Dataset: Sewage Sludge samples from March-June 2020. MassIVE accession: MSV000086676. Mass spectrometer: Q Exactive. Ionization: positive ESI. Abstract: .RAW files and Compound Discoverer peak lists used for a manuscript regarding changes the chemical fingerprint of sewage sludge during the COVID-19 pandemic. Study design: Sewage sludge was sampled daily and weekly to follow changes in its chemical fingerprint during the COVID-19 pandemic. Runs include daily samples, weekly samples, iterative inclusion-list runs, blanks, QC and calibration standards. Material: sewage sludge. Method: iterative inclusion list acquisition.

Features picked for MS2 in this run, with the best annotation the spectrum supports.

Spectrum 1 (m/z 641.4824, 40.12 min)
57.0709 [41] "C4H9+"
71.0863 [32] "C5H11+"
73.0656 [9] "C4H9O+"
85.1019 [22] "C6H13+"
87.0450 [6] "C4H7O2+"
89.0603 [100] "C4H9O2+"
92.0128 [14]
117.0916 [5] "C6H13O2+"
133.0861 [33] "C6H13O3+"
149.1522 [5]
177.1123 [14] "C8H17O4+"
271.3256 [5]
379.6860 [6]
641.4742 [7]
ID: C33H69O11+; most likely C33H68O11 as [M+H]+. No structure assigned. Class: Organooxygen compounds. Estimated probability 0.97.
Candidates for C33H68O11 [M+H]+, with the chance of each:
- C13-Alcohol-10-ethoxylate, CCCCCCCCCCCCCOCCOCCOCCOCCOCCOCCOCCOCCOCCOCCO, p=30%
- CC(C)CCCCCCCCCCOCCOCCOCCOCCOCCOCCOCCOCCOCCOCCO, p=7%
- none of these, p=63%

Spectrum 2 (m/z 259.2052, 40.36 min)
69.0705 [6] "C5H9+"
92.0101 [11]
147.1166 [13] "C11H15+"
161.1321 [12] "C12H17+ (loss of C6H10O)"
171.1176 [6] "C13H15+ (loss of C5H12O)"
189.1271 [100] "C13H17O+ (loss of C5H10)"
208.1775 [7]
ID: The ion is C18H27O+. Estimated probability 1.00.

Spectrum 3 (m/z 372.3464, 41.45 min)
53.0800 [5]
57.0707 [7] "C4H9+"
73.0291 [6] "C3H5O2+"
97.1086 [7]
98.0969 [78] "C6H12N+"
116.1071 [73] "C6H14NO+"
134.1175 [100] "C6H16NO2+"
201.0435 [18]
201.2270 [7]
341.1988 [9]
354.3372 [40] "C22H44NO2+ (loss of H2O)"
372.3467 [26] "precursor"
ID: C22H46NO3+; most likely C22H45NO3 as [M+H]+. No structure assigned. Class: Fatty Acyls. Estimated probability 0.98.
Candidates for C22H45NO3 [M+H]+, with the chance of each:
- N,N-bis(2-hydroxypropyl)hexadecanamide, CCCCCCCCCCCCCCCC(=O)N(CC(C)O)CC(C)O, p=47%
- none of these, p=53%

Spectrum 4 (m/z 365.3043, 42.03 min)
55.0551 [22] "C4H7+"
67.0551 [86] "C5H7+"
69.0708 [35] "C5H9+"
79.0549 [35] "C6H7+"
81.0706 [100] "C6H9+"
83.0861 [34] "C6H11+"
93.0704 [52] "C7H9+"
95.0859 [90] "C7H11+"
107.0858 [30] "C8H11+"
109.1016 [48] "C8H13+"
121.1013 [50] "C9H13+"
133.1012 [17] "C10H13+"
135.1167 [42] "C10H15+"
305.2841 [20] "C21H37O+ (loss of C2H4O2)"
ID: The ion is C23H41O3+. Estimated probability 1.00.

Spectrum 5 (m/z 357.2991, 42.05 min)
67.0551 [51] "C5H7+"
69.0707 [69] "C5H9+"
81.0706 [67] "C6H9+"
83.0862 [69] "C6H11+"
93.0703 [36] "C7H9+"
95.0860 [77] "C7H11+"
97.1017 [43] "C7H13+"
107.0858 [37] "C8H11+"
109.1014 [44] "C8H13+"
121.1013 [75] "C9H13+"
135.1167 [57] "C10H15+"
247.2418 [66] "C18H31+"
265.2522 [100]
339.2893 [86] "C21H39O3+ (loss of H2O)"
ID: Lipid MG 18:1 (C21H40O4, [M+H]+), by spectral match. Double-bond position and branching are not determined. Class: monoacylglycerol.

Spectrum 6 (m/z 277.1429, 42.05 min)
55.0552 [7] "C4H7+"
67.0552 [8] "C5H7+"
69.0707 [10] "C5H9+"
79.0550 [8] "C6H7+"
81.0341 [21] "C5H5O+"
81.0704 [7] "C6H9+"
93.0704 [10] "C7H9+"
95.0861 [10] "C7H11+"
161.0592 [9] "C10H9O2+"
175.0753 [12] "C11H11O2+"
203.0701 [100] "C12H11O3+ (loss of C4H10O)"
221.0806 [65] "C12H13O4+ (loss of C4H8)"
259.1329 [14] "C16H19O3+ (loss of H2O)"
277.1429 [55] "precursor"
ID: The ion is C16H21O4+. Estimated probability 0.99.

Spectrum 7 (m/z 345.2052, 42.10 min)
57.0708 [4]
71.0500 [3]
92.0125 [3]
96.9958 [3]
151.0394 [3]
163.0391 [14] "C9H7O3+"
181.0496 [20] "C9H9O4+"
203.0704 [7] "C12H11O3+"
207.1006 [3]
219.1013 [100] "C13H15O3+"
219.1227 [5]
221.0803 [4]
275.1641 [26] "C17H23O3+ (loss of C4H6O)"
345.2067 [20] "precursor"
ID: The ion is C21H29O4+. Estimated probability 0.96.

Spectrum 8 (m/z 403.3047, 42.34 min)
57.0341 [5] "C3H5O+"
57.0708 [100] "C4H9+"
59.0499 [7] "C3H7O+"
71.0863 [44] "C5H11+"
85.1018 [40] "C6H13+"
89.0602 [10]
92.0117 [8]
99.0809 [17] "C6H11O+"
103.0395 [7] "C4H7O3+"
149.0232 [95]
171.1373 [14]
172.1411 [9]
213.9241 [6]
274.1025 [7]
ID: C22H43O6+; most likely C22H42O6 as [M+H]+. No structure assigned. Estimated probability 0.92.
Candidates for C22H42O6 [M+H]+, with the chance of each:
- Span 40, CCCCCCCCCCCCCCCC(=O)OCC(O)C1OCC(O)C1O, p=5%
- dinonan-3-yl (2R,3R)-2,3-dihydroxybutanedioate, CCCCCCC(CC)OC(=O)C(O)C(O)C(=O)OC(CC)CCCCCC, p=4%
- bis(7-methyloctyl) 2,3-dihydroxybutanedioate, CC(C)CCCCCCOC(=O)C(O)C(O)C(=O)OCCCCCCC(C)C, p=3%
- none of these, p=88%

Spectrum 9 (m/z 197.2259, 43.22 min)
50.9947 [5]
57.0708 [100] "C4H9+"
65.0455 [5]
71.0862 [64] "C5H11+"
83.0806 [7]
85.1017 [25] "C6H13+"
92.0095 [6]
158.9114 [6]
172.8956 [5]
ID: The ion is C14H29+. Estimated probability 0.99.
Candidates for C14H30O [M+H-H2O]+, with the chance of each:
- tetradecan-1-ol, CCCCCCCCCCCCCCO, p=25%
- none of these, p=75%

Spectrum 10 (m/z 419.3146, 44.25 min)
53.0031 [4]
57.0708 [60] "C4H9+"
71.0863 [100] "C5H11+"
84.9810 [3]
85.1018 [54] "C6H13+"
92.0132 [6]
95.0862 [3]
113.0966 [8]
123.9121 [4]
127.1483 [5]
149.0232 [100] "C8H5O3+"
194.9064 [3]
252.1394 [3]
293.1762 [4] "C17H25O4+"
ID: Diisononyl phthalate, C26H42O4, [M+H]+, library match (level 2). SMILES C(=O)(OCCCCCCC(C)C)c1ccccc1C(=O)OCCCCCCC(C)C A positional isomer or stereoisomer could give the same spectrum. Belongs to Benzenoids / Benzene and substituted derivatives.

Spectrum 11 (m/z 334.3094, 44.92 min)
55.0551 [9] "C4H7+"
57.0707 [13] "C4H9+"
67.0550 [10] "C5H7+"
69.0705 [8] "C5H9+"
79.0547 [4] "C6H7+"
81.0341 [8] "C5H5O+"
81.0705 [14] "C6H9+"
93.0705 [5] "C7H9+"
95.0860 [10] "C7H11+"
97.1025 [3]
107.0858 [6] "C8H11+"
109.1013 [9] "C8H13+"
178.7835 [3]
334.3095 [100] "precursor"
ID: The ion is C22H40NO+. Class: Fatty Acyls. Estimated probability 1.00.

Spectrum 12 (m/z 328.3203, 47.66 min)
58.0659 [12] "C3H8N+"
61.0720 [5]
104.0708 [23] "C4H10NO2+"
169.9981 [6]
328.3201 [100] "precursor"
ID: The ion is C20H42NO2+. Class: Carboxylic acids and derivatives. Estimated probability 1.00.
Candidates, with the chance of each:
- 2-[[(2R)-hexadecan-2-yl]amino]butanoic acid, CCCCCCCCCCCCCCC(C)NC(CC)C(=O)O as [M+H]+, p=8%
- N,N-Dimethylsphingosine, CCCCCCCCCCCCCC=CC(O)C(CO)N(C)C as [M+H]+, p=4%
- butyl-(2-dodecoxy-2-oxoethyl)-dimethylazanium, CCCCCCCCCCCCOC(=O)C[N+](C)(C)CCCC as [M]+, p=4%
- none of these, p=84%

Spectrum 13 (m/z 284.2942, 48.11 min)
57.0707 [8] "C4H9+"
71.0862 [4] "C5H11+"
88.0763 [11] "C4H10NO+"
92.0111 [5]
102.0917 [6] "C5H12NO+"
284.2948 [100] "precursor"
ID: C18H38NO+; most likely C18H37NO as [M+H]+. No structure assigned. Class: Organonitrogen compounds. Estimated probability 0.91.
Candidates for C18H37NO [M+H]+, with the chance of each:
- 4-tetradecylmorpholine, CCCCCCCCCCCCCCN1CCOCC1, p=43%
- none of these, p=57%

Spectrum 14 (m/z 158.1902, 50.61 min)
57.0707 [16] "C4H9+"
102.0917 [10]
143.0395 [6]
158.1900 [100] "precursor"
ID: The ion is C10H24N+. Class: Organonitrogen compounds. Estimated probability 1.00.

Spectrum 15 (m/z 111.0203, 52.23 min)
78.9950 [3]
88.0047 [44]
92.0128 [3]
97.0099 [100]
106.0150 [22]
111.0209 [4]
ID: No annotation.

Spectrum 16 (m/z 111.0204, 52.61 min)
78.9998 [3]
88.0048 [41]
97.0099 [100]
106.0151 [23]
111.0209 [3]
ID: No annotation.

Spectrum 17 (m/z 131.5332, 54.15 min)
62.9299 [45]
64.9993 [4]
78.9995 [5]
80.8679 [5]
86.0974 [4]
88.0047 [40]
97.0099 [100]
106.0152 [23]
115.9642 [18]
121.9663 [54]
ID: Not annotated.

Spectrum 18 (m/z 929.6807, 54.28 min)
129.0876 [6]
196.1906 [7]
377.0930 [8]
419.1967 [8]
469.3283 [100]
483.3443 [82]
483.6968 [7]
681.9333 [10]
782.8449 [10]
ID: Unassigned.

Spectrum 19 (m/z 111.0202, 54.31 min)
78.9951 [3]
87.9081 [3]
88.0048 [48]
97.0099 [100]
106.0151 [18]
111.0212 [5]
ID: No annotation.

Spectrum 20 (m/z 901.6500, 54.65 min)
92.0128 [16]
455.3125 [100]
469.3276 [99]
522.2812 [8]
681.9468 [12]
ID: No confident match or formula.
